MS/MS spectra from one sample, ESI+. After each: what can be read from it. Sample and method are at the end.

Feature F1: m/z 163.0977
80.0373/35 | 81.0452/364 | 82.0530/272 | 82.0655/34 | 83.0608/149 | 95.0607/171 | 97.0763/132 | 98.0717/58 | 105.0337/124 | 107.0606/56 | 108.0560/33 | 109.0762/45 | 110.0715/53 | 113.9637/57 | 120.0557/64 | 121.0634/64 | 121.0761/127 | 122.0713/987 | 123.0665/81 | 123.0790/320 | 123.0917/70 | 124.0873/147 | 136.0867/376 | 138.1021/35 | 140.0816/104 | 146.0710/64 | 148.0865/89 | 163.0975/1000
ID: Composition C8H11N4+; not identified further. Confidence 1.00. Observed at 386 s.
Assigned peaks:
  81.0452 C4H5N2+ (C4H6N2 lost)
  83.0608 C4H7N2+ (C4H4N2 lost)
  95.0607 C5H7N2+ (C3H4N2 lost)
  97.0763 C5H9N2+ (C3H2N2 lost)
  98.0717 C4H8N3+ (C4H3N lost)
  107.0606 C6H7N2+ (C2H4N2 lost)
  109.0762 C6H9N2+ (C2H2N2 lost)
  110.0715 C5H8N3+ (C3H3N lost)
  120.0557 C6H6N3+ (C2H5N lost)
  121.0761 C7H9N2+ (CH2N2 lost)
  122.0713 C6H8N3+ (C2H3N lost)
  123.0665 C5H7N4+ (C3H4 lost)
  123.0790 C6H9N3+•
  123.0917 C7H11N2+ (CN2 lost)
  124.0873 C6H10N3+ (C2HN lost)
  136.0867 C7H10N3+ (HCN lost)
  146.0710 C8H8N3+ (NH3 lost)
  163.0975 C8H11N4+ (precursor)

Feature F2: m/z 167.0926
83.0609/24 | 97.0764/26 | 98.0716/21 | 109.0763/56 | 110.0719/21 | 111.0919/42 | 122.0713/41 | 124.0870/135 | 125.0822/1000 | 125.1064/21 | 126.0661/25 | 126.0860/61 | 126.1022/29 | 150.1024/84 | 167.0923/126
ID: C7H11N4O+; most likely C7H10N4O as [M+H]+. No structure assigned. Class: Organonitrogen compounds. Confidence 0.95. Observed at 387 s.
Assigned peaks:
  109.0763 C6H9N2+ (CH2N2O lost)
  111.0919 C6H11N2+ (CN2O lost)
  122.0713 C6H8N3+ (CH3NO lost)
  124.0870 C6H10N3+ (HNCO lost)
  125.0822 C5H9N4+ (C2H2O lost)
  167.0923 C7H11N4O+ (precursor)
Structure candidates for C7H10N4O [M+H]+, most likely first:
  CC(=O)Nc1nc(C)nc(C)n1 (in silico) (0.06)
  CC(=O)Nc1nnc(C)c(C)n1 (in silico) (0.05)
  N-[6-(methylamino)pyrimidin-4-yl]acetamide, CNc1cc(NC(C)=O)ncn1 (0.04)
  none of these (0.85)

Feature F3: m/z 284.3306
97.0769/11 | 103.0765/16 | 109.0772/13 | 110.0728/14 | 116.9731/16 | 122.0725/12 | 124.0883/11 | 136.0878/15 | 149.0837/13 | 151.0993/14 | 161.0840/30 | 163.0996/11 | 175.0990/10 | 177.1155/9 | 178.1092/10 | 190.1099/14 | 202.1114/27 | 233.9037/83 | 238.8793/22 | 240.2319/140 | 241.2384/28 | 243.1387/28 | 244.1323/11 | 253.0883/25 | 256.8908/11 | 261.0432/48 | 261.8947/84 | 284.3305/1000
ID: Unknown. Observed at 389 s.

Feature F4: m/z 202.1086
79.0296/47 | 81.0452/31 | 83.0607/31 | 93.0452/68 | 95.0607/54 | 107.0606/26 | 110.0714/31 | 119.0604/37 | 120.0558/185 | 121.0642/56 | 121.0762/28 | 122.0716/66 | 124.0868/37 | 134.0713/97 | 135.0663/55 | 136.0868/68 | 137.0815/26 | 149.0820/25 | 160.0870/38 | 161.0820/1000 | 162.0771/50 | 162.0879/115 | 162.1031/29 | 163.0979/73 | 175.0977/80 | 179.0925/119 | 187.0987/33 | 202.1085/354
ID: Composition C10H12N5+; not identified further. Confidence 0.99. Observed at 390 s.
Assigned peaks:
  79.0296 C4H3N2+
  93.0452 C5H5N2+
  95.0607 C5H7N2+
  120.0558 C6H6N3+ (C4H6N2 lost)
  122.0716 C6H8N3+ (C4H4N2 lost)
  134.0713 C7H8N3+ (C3H4N2 lost)
  135.0663 C6H7N4+ (C4H5N lost)
  136.0868 C7H10N3+ (C3H2N2 lost)
  161.0820 C8H9N4+ (C2H3N lost)
  162.0771 C7H8N5+ (C3H4 lost)
  163.0979 C8H11N4+ (C2HN lost)
  175.0977 C9H11N4+ (HCN lost)
  202.1085 C10H12N5+ (precursor)

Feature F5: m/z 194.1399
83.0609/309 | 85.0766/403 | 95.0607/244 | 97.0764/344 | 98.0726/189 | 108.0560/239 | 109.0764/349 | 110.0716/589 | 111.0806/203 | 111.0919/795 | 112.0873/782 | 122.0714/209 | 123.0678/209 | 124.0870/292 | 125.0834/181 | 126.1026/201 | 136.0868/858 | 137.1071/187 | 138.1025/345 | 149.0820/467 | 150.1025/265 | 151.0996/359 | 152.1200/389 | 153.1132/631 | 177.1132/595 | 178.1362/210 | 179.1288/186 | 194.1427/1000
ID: Unknown. Observed at 390 s.

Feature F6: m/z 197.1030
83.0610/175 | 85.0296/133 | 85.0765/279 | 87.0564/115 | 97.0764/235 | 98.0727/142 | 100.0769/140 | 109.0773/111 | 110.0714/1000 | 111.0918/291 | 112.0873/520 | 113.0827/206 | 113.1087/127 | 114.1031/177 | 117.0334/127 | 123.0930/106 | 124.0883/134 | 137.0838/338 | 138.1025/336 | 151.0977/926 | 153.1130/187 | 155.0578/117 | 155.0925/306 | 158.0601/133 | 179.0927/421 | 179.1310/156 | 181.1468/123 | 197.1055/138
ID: C8H13N4O2+; most likely C8H12N4O2 as [M+H]+. No structure assigned. Confidence 0.84. Observed at 391 s.
Assigned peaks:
  83.0610 C4H7N2+
  85.0765 C4H9N2+
  97.0764 C5H9N2+
  110.0714 C5H8N3+ (C3H5NO2 lost)
  111.0918 C6H11N2+ (C2H2N2O2 lost)
  112.0873 C5H10N3+ (C3H3NO2 lost)
  113.0827 C4H9N4+ (C4H4O2 lost)
  114.1031 C5H12N3+ (C3HNO2 lost)
  138.1025 C7H12N3+ (CHNO2 lost)
  151.0977 C7H11N4+ (CH2O2 lost)
  153.1130 C7H13N4+ (CO2 lost)
  155.0925 C6H11N4O+ (C2H2O lost)
  179.0927 C8H11N4O+ (H2O lost)
  197.1055 C8H13N4O2+ (precursor)
Structure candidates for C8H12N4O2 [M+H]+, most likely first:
  2-acetamido-3-(1H-imidazol-5-yl)propanamide, CC(=O)NC(Cc1cnc[nH]1)C(N)=O (0.09)
  N-acetyl-2-amino-3-(1H-imidazol-5-yl)propanamide, CC(=O)NC(=O)C(N)Cc1cnc[nH]1 (0.06)
  CC(=N)NC(Cc1cnc[nH]1)C(=O)O (in silico) (0.03)
  none of these (0.82)

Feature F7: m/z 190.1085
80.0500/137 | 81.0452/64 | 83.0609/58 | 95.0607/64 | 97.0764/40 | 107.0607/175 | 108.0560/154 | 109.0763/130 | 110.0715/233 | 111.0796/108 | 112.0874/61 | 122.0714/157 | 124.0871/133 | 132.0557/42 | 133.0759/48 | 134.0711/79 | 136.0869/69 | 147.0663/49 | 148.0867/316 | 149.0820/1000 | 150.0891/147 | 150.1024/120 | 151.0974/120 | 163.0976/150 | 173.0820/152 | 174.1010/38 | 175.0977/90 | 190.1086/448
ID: Composition C9H12N5+; not identified further. Confidence 0.97. Observed at 391 s.
Assigned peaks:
  80.0500 C5H6N+
  81.0452 C4H5N2+
  83.0609 C4H7N2+
  95.0607 C5H7N2+ (C4H5N3 lost)
  97.0764 C5H9N2+ (C4H3N3 lost)
  107.0607 C6H7N2+ (C3H5N3 lost)
  108.0560 C5H6N3+ (C4H6N2 lost)
  109.0763 C6H9N2+ (C3H3N3 lost)
  110.0715 C5H8N3+ (C4H4N2 lost)
  112.0874 C5H10N3+ (C4H2N2 lost)
  122.0714 C6H8N3+ (C3H4N2 lost)
  124.0871 C6H10N3+ (C3H2N2 lost)
  132.0557 C7H6N3+ (C2H6N2 lost)
  133.0759 C8H9N2+ (CH3N3 lost)
  134.0711 C7H8N3+ (C2H4N2 lost)
  136.0869 C7H10N3+ (C2H2N2 lost)
  147.0663 C7H7N4+ (C2H5N lost)
  148.0867 C8H10N3+ (CH2N2 lost)
  149.0820 C7H9N4+ (C2H3N lost)
  150.1024 C8H12N3+ (CN2 lost)
  151.0974 C7H11N4+ (C2HN lost)
  163.0976 C8H11N4+ (HCN lost)
  173.0820 C9H9N4+ (NH3 lost)
  190.1086 C9H12N5+ (precursor)

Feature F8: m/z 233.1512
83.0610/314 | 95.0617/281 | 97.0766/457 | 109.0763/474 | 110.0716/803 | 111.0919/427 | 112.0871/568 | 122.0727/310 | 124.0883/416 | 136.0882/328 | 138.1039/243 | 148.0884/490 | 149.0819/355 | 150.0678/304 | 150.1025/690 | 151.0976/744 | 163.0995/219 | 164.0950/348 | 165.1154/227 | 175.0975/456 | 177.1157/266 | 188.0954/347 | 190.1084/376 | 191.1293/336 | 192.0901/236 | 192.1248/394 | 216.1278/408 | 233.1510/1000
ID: Composition C11H17N6+; not identified further. This ion alone may not settle the call. Confidence 0.96. Observed at 392 s.
Assigned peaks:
  83.0610 C4H7N2+
  97.0766 C5H9N2+
  109.0763 C6H9N2+
  110.0716 C5H8N3+
  111.0919 C6H11N2+
  112.0871 C5H10N3+
  149.0819 C7H9N4+ (C4H8N2 lost)
  150.1025 C8H12N3+ (C3H5N3 lost)
  151.0976 C7H11N4+ (C4H6N2 lost)
  175.0975 C9H11N4+ (C2H6N2 lost)
  190.1084 C9H12N5+ (C2H5N lost)
  191.1293 C10H15N4+ (CH2N2 lost)
  192.1248 C9H14N5+ (C2H3N lost)
  233.1510 C11H17N6+ (precursor)

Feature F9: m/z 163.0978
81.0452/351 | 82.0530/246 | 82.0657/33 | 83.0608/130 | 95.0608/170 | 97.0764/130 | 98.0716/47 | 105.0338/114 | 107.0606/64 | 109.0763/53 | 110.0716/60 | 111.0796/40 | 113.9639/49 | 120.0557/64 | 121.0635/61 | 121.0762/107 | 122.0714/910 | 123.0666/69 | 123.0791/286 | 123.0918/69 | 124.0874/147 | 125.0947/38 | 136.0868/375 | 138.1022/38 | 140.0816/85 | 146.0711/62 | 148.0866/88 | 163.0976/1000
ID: Composition C8H11N4+; not identified further. Confidence 1.00. Observed at 392 s.
Assigned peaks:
  81.0452 C4H5N2+ (C4H6N2 lost)
  83.0608 C4H7N2+ (C4H4N2 lost)
  95.0608 C5H7N2+ (C3H4N2 lost)
  97.0764 C5H9N2+ (C3H2N2 lost)
  98.0716 C4H8N3+ (C4H3N lost)
  107.0606 C6H7N2+ (C2H4N2 lost)
  109.0763 C6H9N2+ (C2H2N2 lost)
  110.0716 C5H8N3+ (C3H3N lost)
  120.0557 C6H6N3+ (C2H5N lost)
  121.0762 C7H9N2+ (CH2N2 lost)
  122.0714 C6H8N3+ (C2H3N lost)
  123.0666 C5H7N4+ (C3H4 lost)
  123.0791 C6H9N3+•
  123.0918 C7H11N2+ (CN2 lost)
  124.0874 C6H10N3+ (C2HN lost)
  136.0868 C7H10N3+ (HCN lost)
  146.0711 C8H8N3+ (NH3 lost)
  163.0976 C8H11N4+ (precursor)

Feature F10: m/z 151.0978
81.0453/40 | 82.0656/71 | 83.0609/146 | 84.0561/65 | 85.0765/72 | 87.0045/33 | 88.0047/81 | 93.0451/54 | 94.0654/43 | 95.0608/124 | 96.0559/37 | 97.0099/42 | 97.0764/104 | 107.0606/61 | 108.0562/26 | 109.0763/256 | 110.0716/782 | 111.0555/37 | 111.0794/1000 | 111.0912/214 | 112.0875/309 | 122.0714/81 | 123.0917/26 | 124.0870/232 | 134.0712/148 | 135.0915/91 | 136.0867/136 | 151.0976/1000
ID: Composition C7H11N4+; not identified further. Confidence 0.99. Observed at 393 s.
Assigned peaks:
  81.0453 C4H5N2+ (C3H6N2 lost)
  82.0656 C5H8N+ (C2H3N3 lost)
  83.0609 C4H7N2+ (C3H4N2 lost)
  84.0561 C3H6N3+ (C4H5N lost)
  85.0765 C4H9N2+ (C3H2N2 lost)
  93.0451 C5H5N2+ (C2H6N2 lost)
  94.0654 C6H8N+ (CH3N3 lost)
  95.0608 C5H7N2+ (C2H4N2 lost)
  97.0764 C5H9N2+ (C2H2N2 lost)
  107.0606 C6H7N2+ (CH4N2 lost)
  109.0763 C6H9N2+ (CH2N2 lost)
  110.0716 C5H8N3+ (C2H3N lost)
  111.0912 C6H11N2+ (CN2 lost)
  112.0875 C5H10N3+ (C2HN lost)
  122.0714 C6H8N3+ (CH3N lost)
  124.0870 C6H10N3+ (HCN lost)
  134.0712 C7H8N3+ (NH3 lost)
  151.0976 C7H11N4+ (precursor)

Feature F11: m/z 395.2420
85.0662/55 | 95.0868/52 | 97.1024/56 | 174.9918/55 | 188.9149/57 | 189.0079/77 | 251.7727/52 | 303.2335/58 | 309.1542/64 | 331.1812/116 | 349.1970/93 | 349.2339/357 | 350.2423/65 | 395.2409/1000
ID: Unknown. Observed at 393 s.

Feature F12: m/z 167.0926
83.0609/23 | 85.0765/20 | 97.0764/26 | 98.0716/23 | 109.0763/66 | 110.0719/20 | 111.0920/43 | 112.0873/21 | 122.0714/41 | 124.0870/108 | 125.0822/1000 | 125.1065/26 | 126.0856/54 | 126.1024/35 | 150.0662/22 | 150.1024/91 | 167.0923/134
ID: C7H11N4O+; most likely C7H10N4O as [M+H]+. No structure assigned. Class: Organonitrogen compounds. Confidence 0.95. Observed at 393 s.
Assigned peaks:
  109.0763 C6H9N2+ (CH2N2O lost)
  111.0920 C6H11N2+ (CN2O lost)
  122.0714 C6H8N3+ (CH3NO lost)
  124.0870 C6H10N3+ (HNCO lost)
  125.0822 C5H9N4+ (C2H2O lost)
  167.0923 C7H11N4O+ (precursor)
Structure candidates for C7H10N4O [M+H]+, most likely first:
  CC(=O)Nc1nc(C)nc(C)n1 (in silico) (0.06)
  CC(=O)Nc1nnc(C)c(C)n1 (in silico) (0.05)
  N-[6-(methylamino)pyrimidin-4-yl]acetamide, CNc1cc(NC(C)=O)ncn1 (0.04)
  none of these (0.85)

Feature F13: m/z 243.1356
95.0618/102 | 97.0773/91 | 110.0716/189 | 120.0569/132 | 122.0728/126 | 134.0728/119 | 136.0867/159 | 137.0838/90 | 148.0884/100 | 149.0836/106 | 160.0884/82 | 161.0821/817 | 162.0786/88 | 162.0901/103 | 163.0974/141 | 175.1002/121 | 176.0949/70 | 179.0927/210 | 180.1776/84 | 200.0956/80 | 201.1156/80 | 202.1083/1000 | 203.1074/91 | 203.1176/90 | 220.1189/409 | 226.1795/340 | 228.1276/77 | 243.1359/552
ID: Composition C12H15N6+; not identified further. This ion alone may not settle the call. Confidence 0.97. Observed at 396 s.
Assigned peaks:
  110.0716 C5H8N3+
  136.0867 C7H10N3+
  161.0821 C8H9N4+ (C4H6N2 lost)
  162.0901 C8H10N4+•
  163.0974 C8H11N4+ (C4H4N2 lost)
  202.1083 C10H12N5+ (C2H3N lost)
  243.1359 C12H15N6+ (precursor)

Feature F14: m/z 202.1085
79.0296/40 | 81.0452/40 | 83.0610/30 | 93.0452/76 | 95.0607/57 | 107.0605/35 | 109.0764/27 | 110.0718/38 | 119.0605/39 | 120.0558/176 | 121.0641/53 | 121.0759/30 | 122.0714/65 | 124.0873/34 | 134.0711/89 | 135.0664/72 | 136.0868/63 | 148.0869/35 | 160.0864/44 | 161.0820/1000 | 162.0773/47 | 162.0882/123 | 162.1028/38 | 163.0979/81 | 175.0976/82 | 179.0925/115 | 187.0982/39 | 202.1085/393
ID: Composition C10H12N5+; not identified further. Confidence 0.99. Observed at 396 s.
Assigned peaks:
  93.0452 C5H5N2+
  95.0607 C5H7N2+
  120.0558 C6H6N3+ (C4H6N2 lost)
  122.0714 C6H8N3+ (C4H4N2 lost)
  134.0711 C7H8N3+ (C3H4N2 lost)
  135.0664 C6H7N4+ (C4H5N lost)
  136.0868 C7H10N3+ (C3H2N2 lost)
  160.0864 C9H10N3+ (CH2N2 lost)
  161.0820 C8H9N4+ (C2H3N lost)
  162.0773 C7H8N5+ (C3H4 lost)
  163.0979 C8H11N4+ (C2HN lost)
  175.0976 C9H11N4+ (HCN lost)
  202.1085 C10H12N5+ (precursor)

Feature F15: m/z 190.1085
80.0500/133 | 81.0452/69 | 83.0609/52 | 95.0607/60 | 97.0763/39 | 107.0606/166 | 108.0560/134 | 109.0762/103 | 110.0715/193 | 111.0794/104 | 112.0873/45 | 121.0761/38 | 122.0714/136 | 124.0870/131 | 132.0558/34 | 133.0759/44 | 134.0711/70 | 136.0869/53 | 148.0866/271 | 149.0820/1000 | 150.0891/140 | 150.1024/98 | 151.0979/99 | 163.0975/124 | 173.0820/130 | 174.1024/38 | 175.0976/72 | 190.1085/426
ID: Composition C9H12N5+; not identified further. Confidence 0.97. Observed at 397 s.
Assigned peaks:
  80.0500 C5H6N+
  81.0452 C4H5N2+
  83.0609 C4H7N2+
  95.0607 C5H7N2+ (C4H5N3 lost)
  107.0606 C6H7N2+ (C3H5N3 lost)
  108.0560 C5H6N3+ (C4H6N2 lost)
  109.0762 C6H9N2+ (C3H3N3 lost)
  110.0715 C5H8N3+ (C4H4N2 lost)
  112.0873 C5H10N3+ (C4H2N2 lost)
  122.0714 C6H8N3+ (C3H4N2 lost)
  124.0870 C6H10N3+ (C3H2N2 lost)
  133.0759 C8H9N2+ (CH3N3 lost)
  134.0711 C7H8N3+ (C2H4N2 lost)
  136.0869 C7H10N3+ (C2H2N2 lost)
  148.0866 C8H10N3+ (CH2N2 lost)
  149.0820 C7H9N4+ (C2H3N lost)
  150.1024 C8H12N3+ (CN2 lost)
  151.0979 C7H11N4+ (C2HN lost)
  163.0975 C8H11N4+ (HCN lost)
  173.0820 C9H9N4+ (NH3 lost)
  190.1085 C9H12N5+ (precursor)

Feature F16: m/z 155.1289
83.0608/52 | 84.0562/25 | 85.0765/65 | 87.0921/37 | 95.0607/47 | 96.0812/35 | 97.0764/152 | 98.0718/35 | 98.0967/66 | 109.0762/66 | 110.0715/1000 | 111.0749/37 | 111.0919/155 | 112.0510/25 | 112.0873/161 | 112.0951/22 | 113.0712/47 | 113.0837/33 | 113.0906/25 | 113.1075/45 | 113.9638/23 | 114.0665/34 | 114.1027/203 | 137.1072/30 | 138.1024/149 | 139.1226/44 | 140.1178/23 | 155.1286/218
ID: C7H15N4+; most likely C7H14N4 as [M+H]+. No structure assigned. Confidence 0.70. Observed at 398 s.
Assigned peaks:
  83.0608 C4H7N2+ (C3H8N2 lost)
  85.0765 C4H9N2+ (C3H6N2 lost)
  95.0607 C5H7N2+ (C2H8N2 lost)
  97.0764 C5H9N2+ (C2H6N2 lost)
  98.0967 C6H12N+ (CH3N3 lost)
  109.0762 C6H9N2+ (CH6N2 lost)
  110.0715 C5H8N3+ (C2H7N lost)
  111.0919 C6H11N2+ (CH4N2 lost)
  112.0873 C5H10N3+ (C2H5N lost)
  113.1075 C6H13N2+ (CH2N2 lost)
  114.1027 C5H12N3+ (C2H3N lost)
  138.1024 C7H12N3+ (NH3 lost)
  155.1286 C7H15N4+ (precursor)

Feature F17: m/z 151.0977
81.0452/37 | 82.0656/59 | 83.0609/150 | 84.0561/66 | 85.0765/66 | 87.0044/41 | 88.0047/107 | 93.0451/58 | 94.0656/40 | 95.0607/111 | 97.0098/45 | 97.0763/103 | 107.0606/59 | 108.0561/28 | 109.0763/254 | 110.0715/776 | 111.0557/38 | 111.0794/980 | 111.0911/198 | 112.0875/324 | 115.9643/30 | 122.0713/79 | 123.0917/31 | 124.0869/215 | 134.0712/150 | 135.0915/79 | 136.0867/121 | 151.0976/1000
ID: Composition C7H11N4+; not identified further. Confidence 0.99. Observed at 398 s.
Assigned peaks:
  82.0656 C5H8N+ (C2H3N3 lost)
  83.0609 C4H7N2+ (C3H4N2 lost)
  84.0561 C3H6N3+ (C4H5N lost)
  85.0765 C4H9N2+ (C3H2N2 lost)
  93.0451 C5H5N2+ (C2H6N2 lost)
  94.0656 C6H8N+ (CH3N3 lost)
  95.0607 C5H7N2+ (C2H4N2 lost)
  97.0763 C5H9N2+ (C2H2N2 lost)
  107.0606 C6H7N2+ (CH4N2 lost)
  109.0763 C6H9N2+ (CH2N2 lost)
  110.0715 C5H8N3+ (C2H3N lost)
  111.0911 C6H11N2+ (CN2 lost)
  112.0875 C5H10N3+ (C2HN lost)
  122.0713 C6H8N3+ (CH3N lost)
  124.0869 C6H10N3+ (HCN lost)
  134.0712 C7H8N3+ (NH3 lost)
  151.0976 C7H11N4+ (precursor)

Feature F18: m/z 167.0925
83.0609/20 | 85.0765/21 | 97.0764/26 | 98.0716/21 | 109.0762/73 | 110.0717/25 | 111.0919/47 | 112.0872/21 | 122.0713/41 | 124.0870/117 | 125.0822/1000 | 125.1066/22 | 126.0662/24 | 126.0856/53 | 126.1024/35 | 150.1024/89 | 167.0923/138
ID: C7H11N4O+; most likely C7H10N4O as [M+H]+. No structure assigned. Class: Organonitrogen compounds. Confidence 0.95. Observed at 399 s.
Assigned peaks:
  109.0762 C6H9N2+ (CH2N2O lost)
  111.0919 C6H11N2+ (CN2O lost)
  122.0713 C6H8N3+ (CH3NO lost)
  124.0870 C6H10N3+ (HNCO lost)
  125.0822 C5H9N4+ (C2H2O lost)
  167.0923 C7H11N4O+ (precursor)
Structure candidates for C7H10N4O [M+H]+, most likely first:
  CC(=O)Nc1nc(C)nc(C)n1 (in silico) (0.06)
  CC(=O)Nc1nnc(C)c(C)n1 (in silico) (0.05)
  N-[6-(methylamino)pyrimidin-4-yl]acetamide, CNc1cc(NC(C)=O)ncn1 (0.04)
  none of these (0.85)

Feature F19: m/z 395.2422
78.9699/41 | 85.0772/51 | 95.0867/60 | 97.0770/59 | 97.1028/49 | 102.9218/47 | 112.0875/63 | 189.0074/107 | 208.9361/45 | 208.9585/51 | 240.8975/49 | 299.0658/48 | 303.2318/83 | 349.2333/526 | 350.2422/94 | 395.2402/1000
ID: No confident match or formula. Observed at 400 s.

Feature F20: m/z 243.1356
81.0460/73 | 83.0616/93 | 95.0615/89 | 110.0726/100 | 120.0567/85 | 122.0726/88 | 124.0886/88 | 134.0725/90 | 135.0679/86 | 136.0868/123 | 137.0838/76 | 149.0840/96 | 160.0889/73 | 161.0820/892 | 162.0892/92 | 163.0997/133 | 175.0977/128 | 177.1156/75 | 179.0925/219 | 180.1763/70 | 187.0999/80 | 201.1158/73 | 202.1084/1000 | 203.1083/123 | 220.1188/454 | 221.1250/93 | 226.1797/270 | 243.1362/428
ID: Composition C12H15N6+; not identified further. This ion alone may not settle the call. Confidence 0.97. Observed at 402 s.
Assigned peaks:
  120.0567 C6H6N3+
  136.0868 C7H10N3+
  161.0820 C8H9N4+ (C4H6N2 lost)
  175.0977 C9H11N4+ (C3H4N2 lost)
  202.1084 C10H12N5+ (C2H3N lost)
  243.1362 C12H15N6+ (precursor)

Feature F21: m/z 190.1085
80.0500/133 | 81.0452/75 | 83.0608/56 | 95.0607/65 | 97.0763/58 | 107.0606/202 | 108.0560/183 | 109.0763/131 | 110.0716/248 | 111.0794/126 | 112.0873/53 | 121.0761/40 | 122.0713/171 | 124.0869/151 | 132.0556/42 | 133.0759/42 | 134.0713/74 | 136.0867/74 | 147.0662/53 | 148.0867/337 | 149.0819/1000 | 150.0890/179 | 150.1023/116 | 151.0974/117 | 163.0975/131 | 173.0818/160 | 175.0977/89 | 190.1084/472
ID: Composition C9H12N5+; not identified further. Confidence 0.97. Observed at 403 s.
Assigned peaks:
  80.0500 C5H6N+
  81.0452 C4H5N2+
  83.0608 C4H7N2+
  95.0607 C5H7N2+ (C4H5N3 lost)
  97.0763 C5H9N2+ (C4H3N3 lost)
  107.0606 C6H7N2+ (C3H5N3 lost)
  108.0560 C5H6N3+ (C4H6N2 lost)
  109.0763 C6H9N2+ (C3H3N3 lost)
  110.0716 C5H8N3+ (C4H4N2 lost)
  112.0873 C5H10N3+ (C4H2N2 lost)
  121.0761 C7H9N2+ (C2H3N3 lost)
  122.0713 C6H8N3+ (C3H4N2 lost)
  124.0869 C6H10N3+ (C3H2N2 lost)
  132.0556 C7H6N3+ (C2H6N2 lost)
  133.0759 C8H9N2+ (CH3N3 lost)
  134.0713 C7H8N3+ (C2H4N2 lost)
  136.0867 C7H10N3+ (C2H2N2 lost)
  147.0662 C7H7N4+ (C2H5N lost)
  148.0867 C8H10N3+ (CH2N2 lost)
  149.0819 C7H9N4+ (C2H3N lost)
  150.1023 C8H12N3+ (CN2 lost)
  151.0974 C7H11N4+ (C2HN lost)
  163.0975 C8H11N4+ (HCN lost)
  173.0818 C9H9N4+ (NH3 lost)
  190.1084 C9H12N5+ (precursor)

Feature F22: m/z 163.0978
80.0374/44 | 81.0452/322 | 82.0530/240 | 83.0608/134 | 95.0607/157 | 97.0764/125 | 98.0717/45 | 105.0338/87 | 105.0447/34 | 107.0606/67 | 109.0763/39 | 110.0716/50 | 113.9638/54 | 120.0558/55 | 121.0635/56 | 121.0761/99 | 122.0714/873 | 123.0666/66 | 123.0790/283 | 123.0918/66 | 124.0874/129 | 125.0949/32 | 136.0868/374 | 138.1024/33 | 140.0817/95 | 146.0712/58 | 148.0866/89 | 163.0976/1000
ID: Composition C8H11N4+; not identified further. Confidence 1.00. Observed at 404 s.
Assigned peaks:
  81.0452 C4H5N2+ (C4H6N2 lost)
  83.0608 C4H7N2+ (C4H4N2 lost)
  95.0607 C5H7N2+ (C3H4N2 lost)
  97.0764 C5H9N2+ (C3H2N2 lost)
  98.0717 C4H8N3+ (C4H3N lost)
  107.0606 C6H7N2+ (C2H4N2 lost)
  109.0763 C6H9N2+ (C2H2N2 lost)
  110.0716 C5H8N3+ (C3H3N lost)
  120.0558 C6H6N3+ (C2H5N lost)
  121.0761 C7H9N2+ (CH2N2 lost)
  122.0714 C6H8N3+ (C2H3N lost)
  123.0666 C5H7N4+ (C3H4 lost)
  123.0790 C6H9N3+•
  123.0918 C7H11N2+ (CN2 lost)
  124.0874 C6H10N3+ (C2HN lost)
  136.0868 C7H10N3+ (HCN lost)
  146.0712 C8H8N3+ (NH3 lost)
  163.0976 C8H11N4+ (precursor)

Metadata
Organism: Homo sapiens
MS platform: Q Exactive
Preparation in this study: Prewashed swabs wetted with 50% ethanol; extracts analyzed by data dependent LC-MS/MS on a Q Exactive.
Extract: 50% ethanol swab
Material: skin and surface swab
Data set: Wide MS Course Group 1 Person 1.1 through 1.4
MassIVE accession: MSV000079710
